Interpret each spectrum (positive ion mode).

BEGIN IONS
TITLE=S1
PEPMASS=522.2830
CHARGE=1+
81.0701 161 C6H9+
83.0857 82 C6H11+
88.0402 43 C3H6NO2+
93.0709 49 C7H9+
95.0856 161 C7H11+
104.1079 42 C5H14NO+
109.1012 94 C8H13+
184.0735 98 C5H15NO4P+
337.2736 999 C21H37O3+ (loss of C3H8NO6P)
338.2769 245
END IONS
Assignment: The ion is C24H45NO9P+. Class: Glycerophospholipids. RT 4.9 min.

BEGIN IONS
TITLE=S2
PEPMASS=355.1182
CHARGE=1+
91.0542 32 C7H7+
107.0492 65 C7H7O+
119.0492 107 C8H7O+
147.0441 999 C9H7O2+
148.0474 124
211.0753 50
217.0864 25
233.0963 28
251.1066 26
271.0962 52 C16H15O4+ (loss of C4H4O2)
END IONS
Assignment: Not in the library, but it fragments like Bisdemethoxycurcumin (O=C(C=Cc1ccc(O)cc1)CC(=O)C=Cc1ccc(O)cc1) offset by +46.0055 = +CH2O2. Formula C20H18O6, [M+H]+. The link is tentative. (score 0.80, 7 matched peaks). RT 4.7 min.

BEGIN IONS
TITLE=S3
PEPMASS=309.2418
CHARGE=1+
81.0701 590 C6H9+
83.0857 265 C6H11+
93.0699 459 C7H9+
95.0856 485 C7H11+
107.0856 435 C8H11+
109.1013 474 C8H13+
121.1013 361 C9H13+ (loss of C10H20O3)
135.1169 311 C10H15+ (loss of C9H18O3)
277.2159 999 C18H29O2+ (loss of CH4O)
309.2427 758 precursor
END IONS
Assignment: The ion is C19H33O3+. Class: Fatty Acyls. RT 5.3 min.

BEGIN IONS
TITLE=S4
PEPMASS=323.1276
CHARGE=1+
137.0598 120 C8H9O2+ (loss of C12H10O2)
161.0598 614 C10H9O2+ (loss of C10H10O2)
231.0806 247 C17H11O+ (loss of C3H8O3)
259.0752 301 C18H11O2+ (loss of C2H8O2)
260.0823 317 C18H12O2+•
263.1064 178 C18H15O2+ (loss of C2H4O2)
276.0776 135 C18H12O3+•
291.1011 999 C19H15O3+ (loss of CH4O)
292.1051 283
323.1270 399 precursor
END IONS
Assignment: The ion is C20H19O4+. RT 5.0 min.

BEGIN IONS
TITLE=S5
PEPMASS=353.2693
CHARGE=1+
81.0701 763 C6H9+
93.0700 412 C7H9+
95.0856 706 C7H11+
107.0856 347 C8H11+
109.1013 442 C8H13+
121.1012 447 C9H13+
135.1169 374 C10H15+
149.1326 310 C11H17+
243.2107 346 C18H27+ (loss of C3H10O4)
261.2211 999 C18H29O+ (loss of C3H8O3)
END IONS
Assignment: The ion is C21H37O4+. Class: Fatty Acyls. RT 5.0 min.

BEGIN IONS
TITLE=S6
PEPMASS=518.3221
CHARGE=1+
86.0966 160 C5H12N+
89.0597 44
104.1070 999 C5H14NO+
105.1103 57
146.9819 178 C2H5NaO4P+
184.0734 181
313.2731 98 C19H37O3+
459.2483 517 C21H41NaO7P+ (loss of C3H9N)
460.2518 146
518.3221 129 precursor
END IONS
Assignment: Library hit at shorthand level: LPC 16:0 | C24H50NO7P | [M+Na]+. Class: lysophosphatidylcholine. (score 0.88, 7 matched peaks). RT 5.1 min.

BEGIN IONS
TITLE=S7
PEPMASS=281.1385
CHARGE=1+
81.0701 144 C6H9+
83.0492 127 C5H7O+ (loss of C10H14O4)
85.0285 123 C4H5O2+ (loss of C11H16O3)
95.0856 125 C7H11+ (loss of C8H10O5)
107.0856 666 C8H11+ (loss of C7H10O5)
111.0440 101 C6H7O2+ (loss of C9H14O3)
119.0870 111
129.0547 101 C6H9O3+ (loss of C9H12O2)
135.0805 999 C9H11O+ (loss of C6H10O4)
136.0839 151
END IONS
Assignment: The ion is C15H21O5+. RT 4.8 min.
Structure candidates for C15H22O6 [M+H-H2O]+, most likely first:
  Cc1ccc(C2OC(CO)C(O)C(C(O)CO)O2)cc1C, p=9%
  Cc1ccc(C2OCC(O)C(C(O)C(O)CO)O2)c(C)c1, p=5%
  something else, p=86%

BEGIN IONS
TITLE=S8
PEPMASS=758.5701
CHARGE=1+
86.0966 112 C5H12N+
124.9999 51 C2H6O4P+
147.0441 104 C9H7O2+
184.0735 999 C5H15NO4P+
185.0772 56
383.1490 96
END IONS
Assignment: phosphatidylcholine; PC 34:2; C42H80NO8P; [M+H]+. RT 4.6 min.

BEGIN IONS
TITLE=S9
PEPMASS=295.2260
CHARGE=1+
81.0701 458 C6H9+
93.0700 389 C7H9+
95.0856 474 C7H11+
107.0855 266 C8H11+ (loss of C10H20O3)
109.1013 314 C8H13+ (loss of C10H18O3)
121.1013 290 C9H13+ (loss of C9H18O3)
139.1119 837
151.1118 274 C10H15O+ (loss of C8H16O2)
277.2158 999 C18H29O2+ (loss of H2O)
295.2230 950
END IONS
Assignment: [M+H]+ of C18H30O3. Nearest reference: FA 18:3;O; the fit is partial. (fatty acid). RT 5.1 min.

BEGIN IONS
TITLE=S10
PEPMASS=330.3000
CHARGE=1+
75.0636 361
81.0701 146 C6H9+
86.0601 128 C4H8NO+
95.0856 301 C7H11+
264.2684 89 C18H34N+ (loss of CH6O3)
282.2787 391 C18H36NO+ (loss of CH4O2)
294.2787 197 C19H36NO+ (loss of 2 H2O)
300.2891 158 C18H38NO2+ (loss of CH2O)
312.2896 224 C19H38NO2+ (loss of H2O)
330.3003 999 precursor
END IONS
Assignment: The ion is C19H40NO3+. RT 5.1 min.

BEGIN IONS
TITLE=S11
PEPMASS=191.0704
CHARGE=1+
103.0543 484 C8H7+ (loss of C3H4O3)
105.0699 278 C8H9+ (loss of C3H2O3)
118.0414 335 C8H6O+•
131.0493 682 C9H7O+ (loss of C2H4O2)
133.0649 431 C9H9O+ (loss of C2H2O2)
148.0520 246 C9H8O2+•
161.0598 445 C10H9O2+ (loss of CH2O)
163.0755 226 C10H11O2+ (loss of CO)
176.0470 466 C10H8O3+•
191.0703 999 precursor
END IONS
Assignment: The ion is C11H11O3+. RT 4.8 min.

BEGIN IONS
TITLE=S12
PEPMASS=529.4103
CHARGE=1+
81.0701 859 C6H9+
83.0857 590 C6H11+
95.0856 999 C7H11+
97.1013 586 C7H13+
109.1012 636 C8H13+
363.3258 649 C24H43O2+ (loss of C6H14O5)
399.3470 740 C24H47O4+ (loss of C6H10O3)
437.3629 527 C27H49O4+ (loss of C3H8O3)
455.3732 698 C27H51O5+ (loss of C3H6O2)
529.4108 560 precursor
END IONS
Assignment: Tentative composition C30H57O7+. RT 5.6 min.

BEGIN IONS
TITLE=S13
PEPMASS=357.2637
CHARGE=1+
95.0856 466 C7H11+
99.0805 990 C6H11O+
137.0962 290 C9H13O+
151.1118 656 C10H15O+
155.1067 621 C9H15O2+
195.1379 328 C12H19O2+ (loss of C8H18O3)
275.2001 480 C18H27O2+ (loss of C2H10O3)
293.2105 999 C18H29O3+ (loss of C2H8O2)
307.2261 440 C19H31O3+ (loss of CH6O2)
317.2085 818
END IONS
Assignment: C20H37O5+; most likely C20H36O5 as [M+H]+. No structure assigned. RT 5.2 min.

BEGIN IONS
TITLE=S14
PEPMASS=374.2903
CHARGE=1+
95.0856 379 C7H11+
99.0805 999 C6H11O+
137.0961 257 C9H13O+
151.1119 635 C10H15O+
155.1067 479 C9H15O2+
195.1380 342 C12H19O2+ (loss of C8H21NO3)
275.2003 467 C18H27O2+ (loss of C2H13NO3)
293.2106 970 C18H29O3+ (loss of C2H11NO2)
294.2143 257
307.2260 473 C19H31O3+ (loss of CH9NO2)
END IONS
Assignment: C20H40NO5+; most likely C20H36O5 as [M+NH4]+. No structure assigned. Class: Fatty Acyls. RT 5.2 min.

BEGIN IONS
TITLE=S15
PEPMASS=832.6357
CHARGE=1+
83.0857 54 C6H11+
85.1014 146 C6H13+
87.0442 146 C4H7O2+
89.0598 999 C4H9O2+
97.1012 64 C7H13+
117.0912 107 C6H13O2+
133.0860 462 C6H13O3+
171.1496 112
177.1125 155 C8H17O4+
447.3480 62 C28H47O4+
END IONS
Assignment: C42H90NO14+; most likely C42H86O14 as [M+NH4]+. No structure assigned. Class: Organooxygen compounds. RT 5.9 min.
Structure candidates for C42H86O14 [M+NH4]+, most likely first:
  CCCCCCCCCCCCCCCCOCCOCCOCCOCCOCCOCCOCCOCCOCCOCCOCCOCCOCCO, p=30%
  something else, p=70%

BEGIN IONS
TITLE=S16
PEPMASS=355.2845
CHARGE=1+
81.0701 960 C6H9+
95.0856 999 C7H11+
109.1012 724 C8H13+
121.1012 449 C9H13+
123.1168 496 C9H15+
161.1326 366 C12H17+ (loss of C9H22O4)
245.2263 880 C18H29+ (loss of C3H10O4)
263.2367 897 C18H31O+ (loss of C3H8O3)
337.2734 650 C21H37O3+ (loss of H2O)
355.2823 779 precursor
END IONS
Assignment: MG 18:2, C21H38O4, [M+H]+ (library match). Belongs to monoacylglycerol. RT 5.5 min.

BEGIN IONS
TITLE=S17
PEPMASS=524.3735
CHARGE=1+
86.0965 183 C5H12N+
104.1070 867 C5H14NO+
124.9999 75 C2H6O4P+
145.0284 106 C9H5O2+
177.0547 369 C10H9O3+
178.0581 89
184.0734 999 C5H15NO4P+
185.0770 67
506.3627 71 C26H53NO6P+ (loss of H2O)
524.3726 175 precursor
END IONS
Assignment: lysophosphatidylcholine; LPC 18:0; C26H54NO7P; [M+H]+. RT 5.4 min.

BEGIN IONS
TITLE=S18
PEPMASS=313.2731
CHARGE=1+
81.0700 129 C6H9+
83.0857 98 C6H11+
85.1013 167 C6H13+
95.0856 183 C7H11+
97.1012 47 C7H13+
109.1013 116 C8H13+
118.0864 64
123.1167 41 C9H15+ (loss of C10H22O3)
239.2380 30 C16H31O+ (loss of C3H6O2)
313.2730 999 precursor
END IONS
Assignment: The ion is C19H37O3+. May be an in-source fragment. RT 5.4 min.

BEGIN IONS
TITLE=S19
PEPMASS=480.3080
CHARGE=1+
81.0701 76 C6H9+
83.0856 84 C6H11+
95.0855 101 C7H11+
97.1013 66 C7H13+
109.1013 55 C8H13+
121.1013 72 C9H13+
135.1167 59 C10H15+
339.2510 43
339.2896 999 C21H39O3+ (loss of C2H8NO4P)
340.2931 301
END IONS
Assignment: lysophosphatidylethanolamine; LPE 18:1; C23H46NO7P; [M+H]+. RT 5.1 min.

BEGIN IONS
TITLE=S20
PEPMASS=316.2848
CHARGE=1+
81.0701 166 C6H9+
83.0857 104 C6H11+
95.0856 209 C7H11+
97.1014 87 C7H13+
109.1013 92 C8H13+
280.2630 388 C18H34NO+ (loss of 2 H2O)
281.2669 110
298.2737 331 C18H36NO2+ (loss of H2O)
299.2773 94
316.2845 999 precursor
END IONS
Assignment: C18H38NO3+; most likely C18H37NO3 as [M+H]+. No structure assigned. RT 4.7 min.

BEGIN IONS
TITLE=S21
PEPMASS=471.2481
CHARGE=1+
81.0701 131 C6H9+
83.0857 53 C6H11+
95.0855 125 C7H11+
109.1012 67 C8H13+
134.9818 999 CH5NaO4P+
191.1795 51 C14H23+
337.2735 336 C21H37O3+ (loss of CH4NaO4P)
338.2768 103
359.2558 87 C21H36NaO3+ (loss of CH5O4P)
471.2473 328 precursor
END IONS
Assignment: C22H41NaO7P+; most likely C22H41O7P as [M+Na]+. No structure assigned. Class: Glycerophospholipids. RT 5.2 min.
Structure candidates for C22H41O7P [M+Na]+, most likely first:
  CCCCCC=CCC=CCCCCCCCC(=O)OCC(O)COP(=O)(O)OC, p=43%
  CCCCCC=CCC=CCCCCCCCC(=O)OC(CO)COP(=O)(O)OC (in silico), p=6%
  something else, p=51%

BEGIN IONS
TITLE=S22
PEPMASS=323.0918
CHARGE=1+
147.0443 207 C9H7O2+ (loss of C10H8O3)
219.0806 208 C16H11O+ (loss of C3H4O4)
235.0754 276 C16H11O2+ (loss of C3H4O3)
247.0752 389 C17H11O2+ (loss of C2H4O3)
263.0698 235 C17H11O3+ (loss of C2H4O2)
264.0771 274 C17H12O3+•
265.0844 214
277.0857 566 C18H13O3+ (loss of CH2O2)
291.0697 175
323.0912 999 precursor
END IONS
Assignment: The ion is C19H15O5+. RT 4.8 min.

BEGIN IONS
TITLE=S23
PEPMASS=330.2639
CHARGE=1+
81.0701 196 C6H9+
83.0857 206 C6H11+
97.1012 592 C7H13+
98.9842 337
99.0805 398 C6H11O+
125.0962 801 C8H13O+
151.1119 274 C10H15O+ (loss of C8H21NO3)
189.1122 999 C9H17O4+ (loss of C9H19N)
277.2161 799 C18H29O2+ (loss of 2 H2O + NH3)
278.2195 229
END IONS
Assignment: C18H36NO4+; most likely C18H32O4 as [M+NH4]+. No structure assigned. Class: Fatty Acyls. RT 4.7 min.

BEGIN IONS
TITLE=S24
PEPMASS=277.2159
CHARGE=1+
79.0544 428 C6H7+ (loss of C12H22O2)
81.0700 568 C6H9+ (loss of C12H20O2)
93.0699 597 C7H9+ (loss of C11H20O2)
95.0856 589 C7H11+ (loss of C11H18O2)
107.0856 703 C8H11+ (loss of C10H18O2)
161.1326 460 C12H17+ (loss of C6H12O2)
165.1275 413 C11H17O+ (loss of C7H12O)
241.1950 451 C18H25+ (loss of 2 H2O)
259.2054 518 C18H27O+ (loss of H2O)
277.2158 999 precursor
END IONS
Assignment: The ion is C18H29O2+. RT 5.2 min.

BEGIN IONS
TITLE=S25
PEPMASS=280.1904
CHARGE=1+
81.0701 72 C6H9+ (loss of C10H17NO3)
93.0700 11
95.0856 76 C7H11+ (loss of C9H15NO3)
109.1012 40 C8H13+ (loss of C8H13NO3)
121.1013 12
123.1169 16 C9H15+ (loss of C7H11NO3)
165.0909 14 C10H13O2+ (loss of C6H13NO)
224.1283 322 C12H18NO3+ (loss of C4H8)
225.1318 54
280.1904 999 precursor
END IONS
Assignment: The ion is C16H26NO3+. RT 5.2 min.

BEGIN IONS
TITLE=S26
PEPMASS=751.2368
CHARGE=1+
133.0648 307 C9H9O+
147.0441 322 C9H7O2+
161.0598 999 C10H9O2+
176.0444 207 C8H9NaO3+•
184.0495 214 C10H9NaO2+•
193.0859 311 C11H13O3+
215.0679 636 C11H12NaO3+
231.0627 253 C11H12NaO4+
395.1103 282 C20H20NaO7+
587.1887 279
END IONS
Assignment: C40H40NaO13+; most likely C40H40O13 as [M+Na]+. No structure assigned. RT 4.8 min.

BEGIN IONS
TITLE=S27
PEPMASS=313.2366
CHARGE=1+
81.0701 91 C6H9+
95.0855 97 C7H11+
99.0805 85 C6H11O+
109.1012 81 C8H13+
151.1120 113 C10H15O+ (loss of C8H18O3)
277.2159 533 C18H29O2+ (loss of 2 H2O)
278.2191 133
283.0963 107
295.2263 999 C18H31O3+ (loss of H2O)
296.2294 252
END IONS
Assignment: C18H33O4+; most likely C18H32O4 as [M+H]+. No structure assigned. RT 4.8 min.

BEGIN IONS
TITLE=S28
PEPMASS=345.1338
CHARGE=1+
131.0492 142 C9H7O+
191.0704 178 C11H11O3+ (loss of C8H10O3)
225.0914 75 C15H13O2+ (loss of C4H8O4)
253.0855 102 C16H13O3+ (loss of C3H8O3)
285.1120 104 C17H17O4+ (loss of C2H4O2)
295.0961 143 C18H15O4+ (loss of CH6O2)
299.0906 51 C17H15O5+ (loss of C2H6O)
313.1065 999 C18H17O5+ (loss of CH4O)
314.1115 335
345.1337 200 precursor
END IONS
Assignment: The ion is C19H21O6+. RT 4.9 min.

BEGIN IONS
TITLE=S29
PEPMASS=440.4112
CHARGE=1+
81.0700 57 C6H9+
85.0650 66 C5H9O+
89.0598 72
102.0914 199 C5H12NO+
283.2628 513 C18H35O2+ (loss of C9H19NO)
284.2663 114
300.2891 155 C18H38NO2+ (loss of C9H16O)
340.3212 736 C21H42NO2+ (loss of C6H12O)
341.3246 200
440.4099 999 precursor
END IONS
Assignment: C27H54NO3+; most likely C27H53NO3 as [M+H]+. No structure assigned. RT 5.5 min.
Structure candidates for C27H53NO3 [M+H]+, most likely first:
  CCCCCCCCCCCCCCCC(=O)OCCN1C(C)(C)CC(O)CC1(C)C (in silico), p=20%
  something else, p=80%

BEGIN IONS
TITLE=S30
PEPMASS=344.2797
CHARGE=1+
81.0701 309 C6H9+
93.0699 287 C7H9+
95.0856 333 C7H11+
109.1012 555 C8H13+
137.0961 250 C9H13O+
173.1176 471 C9H17O3+ (loss of C10H21NO)
277.2159 999 C18H29O2+ (loss of CH9NO2)
278.2193 270
295.2264 397 C18H31O3+ (loss of CH7NO)
309.2419 518 C19H33O3+ (loss of H2O + NH3)
END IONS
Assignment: C19H38NO4+; most likely C19H34O4 as [M+NH4]+. No structure assigned. Class: Fatty Acyls. RT 5.3 min.

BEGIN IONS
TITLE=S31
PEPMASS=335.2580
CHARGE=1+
79.0545 396 C6H7+
81.0701 984 C6H9+
91.0543 234 C7H7+
93.0700 570 C7H9+
95.0856 999 C7H11+
107.0856 354 C8H11+
109.1012 525 C8H13+
121.1012 407 C9H13+
123.1169 231 C9H15+
135.1168 284 C10H15+
END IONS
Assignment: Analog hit: FA 20:3 | [M+H]+ | delta +27.9949 | +CO. Ion C21H35O3+, neutral C21H34O3. The formula is firmer than the structure. RT 5.1 min.

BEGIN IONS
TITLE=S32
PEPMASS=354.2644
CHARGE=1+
109.1012 166 C8H13+
165.0911 213 C10H13O2+ (loss of C10H23NO2)
182.1176 934 C10H16NO2+ (loss of C10H20O2)
183.1016 194 C10H15O3+ (loss of C10H21NO)
200.1281 999 C10H18NO3+ (loss of C10H18O)
224.1282 336 C12H18NO3+ (loss of C8H18O)
242.1386 395 C12H20NO4+ (loss of C8H16)
312.2526 747 C18H34NO3+ (loss of C2H2O)
313.2558 179
354.2641 349 precursor
END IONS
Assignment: The ion is C20H36NO4+. RT 5.2 min.

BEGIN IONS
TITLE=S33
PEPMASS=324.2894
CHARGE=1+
81.0701 807 C6H9+
83.0857 324 C6H11+
93.0699 227 C7H9+
95.0856 807 C7H11+
109.1013 501 C8H13+
123.1168 260 C9H15+
293.2107 376
306.2785 381 C20H36NO+ (loss of H2O)
307.2679 323
324.2895 999 precursor
END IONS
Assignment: The ion is C20H38NO2+. RT 5.4 min.

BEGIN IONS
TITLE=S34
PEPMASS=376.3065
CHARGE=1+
81.0701 637 C6H9+
109.1013 456 C8H13+
125.0962 587 C8H13O+
159.1170 586 C12H15+
173.1174 999 C9H17O3+
177.1275 701 C12H17O+ (loss of C8H25NO4)
187.1330 712 C10H19O3+ (loss of C10H23NO2)
203.1280 554 C10H19O4+ (loss of C10H23NO)
241.1835 990
277.2158 605 C18H29O2+ (loss of C2H13NO3)
END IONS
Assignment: C20H42NO5+; most likely C20H38O5 as [M+NH4]+. No structure assigned. Class: Fatty Acyls. RT 5.0 min.

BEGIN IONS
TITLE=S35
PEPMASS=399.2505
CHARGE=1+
81.0708 84
83.0856 313 C6H11+
95.0855 111
98.9842 208 H4O4P+
101.0962 366 C6H13O+
109.1024 82
119.0869 80
143.0104 187 C2H8O5P+
199.0730 999 C6H16O5P+
299.1613 406 C12H28O6P+ (loss of C6H12O)
END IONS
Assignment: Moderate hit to Tri(butoxyethyl)phosphate, CCCCOCCOP(=O)(OCCOCCCC)OCCOCCCC; C18H39O7P as [M+H]+. The formula is firmer than the structure. Compound class: Organic acids and derivatives / Organic phosphoric acids and derivatives. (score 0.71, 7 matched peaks). RT 5.3 min.

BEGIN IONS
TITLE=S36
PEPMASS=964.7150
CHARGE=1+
85.1013 160 C6H13+
87.0442 180 C4H7O2+
89.0598 999 C4H9O2+
97.1012 59 C7H13+
117.0910 121 C6H13O2+
133.0860 459 C6H13O3+
177.1121 160 C8H17O4+
259.1690 152 C17H23O2+
323.0911 82 C19H15O5+
447.3457 61 C28H47O4+
END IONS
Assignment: C48H102NO17+; most likely C48H98O17 as [M+NH4]+. No structure assigned. RT 5.9 min.
Structure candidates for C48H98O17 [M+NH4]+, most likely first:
  CCCCCCCCCCCCCCCCOCCOCCOCCOCCOCCOCCOCCOCCOCCOCCOCCOCCOCCOCCOCCOCCO, p=30%
  something else, p=70%

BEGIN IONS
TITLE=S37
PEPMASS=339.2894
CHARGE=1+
81.0700 284 C6H9+
83.0857 326 C6H11+
93.0700 131 C7H9+
95.0855 359 C7H11+
97.1012 288 C7H13+
107.0855 132 C8H11+
109.1013 257 C8H13+
121.1011 218 C9H13+
135.1168 194 C10H15+
339.2896 999 precursor
END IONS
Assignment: The ion is C21H39O3+. Class: Glycerolipids. May be an in-source fragment. RT 5.5 min.

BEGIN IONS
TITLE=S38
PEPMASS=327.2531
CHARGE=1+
81.0701 94 C6H9+
93.0699 89 C7H9+
95.0856 111 C7H11+
99.0805 82 C6H11O+
151.1119 121 C10H15O+ (loss of C9H20O3)
277.2159 646 C18H29O2+ (loss of CH6O2)
278.2195 181
295.2263 999 C18H31O3+ (loss of CH4O)
296.2296 260
309.2418 76 C19H33O3+ (loss of H2O)
END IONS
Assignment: C19H35O4+; most likely C19H34O4 as [M+H]+. No structure assigned. Class: Fatty Acyls. RT 5.2 min.
Structure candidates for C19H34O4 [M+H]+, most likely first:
  methyl 9,12-dioxooctadecanoate, CCCCCCC(=O)CCC(=O)CCCCCCCC(=O)OC, p=22%
  methyl 8,11-dioxooctadecanoate, CCCCCCCC(=O)CCC(=O)CCCCCCC(=O)OC, p=3%
  something else, p=75%

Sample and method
Source: Zea mays
MS platform: Q-Exactive
Preparation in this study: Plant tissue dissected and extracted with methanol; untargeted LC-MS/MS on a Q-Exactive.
Extract: methanol
Treatment: untreated control
Material: corn plant tissue
Project: Corn-Bacillus Interaction V
